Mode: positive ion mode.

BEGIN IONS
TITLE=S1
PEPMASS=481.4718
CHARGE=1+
198.184 4 C12H24NO+
215.213 2 C12H27N2O+
225.233 8 C14H29N2+
226.216 42 C14H28NO+
227.218 2
243.244 18 C14H31N2O+
244.255 3
253.266 2 C16H33N2+
281.296 13 C18H37N2+
282.279 32 C18H36NO+
283.289 5
284.294 3 C18H38NO+
299.303 9 C18H39N2O+
309.337 2
310.310 4 C20H40NO+
476.937 2
479.477 2
481.474 100 C30H61N2O2+ (precursor)
END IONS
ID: Likely formula C30H60N2O2 ([M+H]+, ion C30H61N2O2+). Retention time: 546 s.
Possible structures for C30H60N2O2 [M+H]+ (probability): 0.18 CCCCCCCCCCCCCCCC(=O)NCCNC(=O)CCCCCCCCCCC (in silico); 0.82 none of these

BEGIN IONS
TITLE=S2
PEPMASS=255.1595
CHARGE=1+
95.086 9 C7H11+
109.096 6
137.098 10 C9H13O+
151.110 9 C10H15O+
167.144 14 C11H19O+ (loss of C3H4O3)
171.144 8
183.094 5
191.122 8
191.144 12 C13H19O+ (loss of CH2O2 + H2O)
195.138 100 C12H19O2+ (loss of C2H4O2)
195.913 9
199.095 4 C10H15O4+ (loss of C4H8)
200.927 7
237.155 5
237.188 6
252.957 4
253.160 5
255.160 77 C14H23O4+ (precursor)
END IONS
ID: Composition C14H23O4+; not identified further. Another ion of the same compound would help confirm this. Retention time: 257 s.

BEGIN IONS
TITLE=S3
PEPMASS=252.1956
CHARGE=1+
85.102 18 C6H13+
121.064 14 C8H9O+
141.054 13
161.095 20
179.107 100 C11H15O2+ (loss of C4H11N)
180.120 23
197.114 23
198.943 4
213.088 16
234.952 34
235.121 18
235.170 26 C15H23O2+ (loss of NH3)
END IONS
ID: Composition C15H26NO2+; not identified further. Retention time: 319 s.

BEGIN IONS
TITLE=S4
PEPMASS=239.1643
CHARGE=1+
115.151 12
123.116 20 C9H15+
131.969 16
133.101 22 C10H13+
135.117 25 C10H15+
137.007 17
137.095 88 C9H13O+
140.077 13
163.072 16
165.163 38 C12H21+ (loss of C2H2O3)
175.151 14
179.096 20
193.156 12
219.177 25
221.193 18
239.164 100 C14H23O3+ (precursor)
END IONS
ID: Composition C14H23O3+; not identified further. Retention time: 349 s.

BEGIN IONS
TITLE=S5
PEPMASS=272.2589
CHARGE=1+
100.076 9 C5H10NO+
219.174 8
237.150 6
253.182 5
254.190 8
254.247 100 C16H32NO+ (loss of H2O)
255.127 5
272.259 59 C16H34NO2+ (precursor)
END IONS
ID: Composition C16H34NO2+; not identified further. Retention time: 288 s.

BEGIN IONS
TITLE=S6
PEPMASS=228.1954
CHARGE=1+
97.061 6
97.104 6
108.088 11
109.119 7
111.117 8 C8H15+
151.114 6 C10H15O+ (loss of C3H11NO)
167.144 7 C11H19O+ (loss of C2H7NO)
173.131 2
175.149 40 C13H19+ (loss of 2 H2O + NH3)
191.180 9
193.161 18 C13H21O+ (loss of H2O + NH3)
194.042 4
211.169 34 C13H23O2+ (loss of NH3)
212.179 5
223.030 9
225.121 9
228.197 100 C13H26NO2+ (precursor)
END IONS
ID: Composition C13H26NO2+; not identified further. Retention time: 263 s.

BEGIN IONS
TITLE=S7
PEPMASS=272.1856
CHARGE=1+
112.126 17
141.081 10
195.137 42 C12H19O2+ (loss of C2H7NO2)
196.148 14
198.921 7
209.190 12
213.173 14
252.950 9
254.961 7
255.161 100 C14H23O4+ (loss of NH3)
255.202 19
256.161 22
END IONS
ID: Likely formula C14H22O4 ([M+NH4]+, ion C14H26NO4+). Retention time: 256 s.

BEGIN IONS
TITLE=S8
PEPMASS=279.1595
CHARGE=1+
148.945 3
149.023 100 C8H5O3+
150.030 7
167.037 7
205.088 19 C12H13O3+ (loss of C4H10O)
223.096 5 C12H15O4+ (loss of C4H8)
277.214 9
END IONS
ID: Likely formula C16H22O4 ([M+H]+, ion C16H23O4+). Class: Benzene and substituted derivatives. Retention time: 377 s.

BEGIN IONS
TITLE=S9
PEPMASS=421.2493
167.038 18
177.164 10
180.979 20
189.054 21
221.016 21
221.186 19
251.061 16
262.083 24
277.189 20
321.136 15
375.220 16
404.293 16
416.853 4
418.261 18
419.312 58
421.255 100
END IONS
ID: Unassigned. Retention time: 478 s.

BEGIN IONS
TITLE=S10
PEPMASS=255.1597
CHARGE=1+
95.087 8 C7H11+
139.074 7 C8H11O2+
151.112 8 C10H15O+
151.145 7
153.093 6
167.162 6
175.150 5 C13H19+ (loss of CH4O4)
178.133 5
182.124 5
193.163 7
195.139 100 C12H19O2+ (loss of C2H4O2)
213.222 5
221.145 6
236.069 7
237.152 18
239.147 5
239.170 4
255.160 58 C14H23O4+ (precursor)
END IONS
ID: Composition C14H23O4+; not identified further. Another ion of the same compound would help confirm this. Retention time: 255 s.

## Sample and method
Acquired on: maXis
Run type: blank
Method: C18 reverse phase, ESI positive, maXis
Data set: Shiseido skin samples
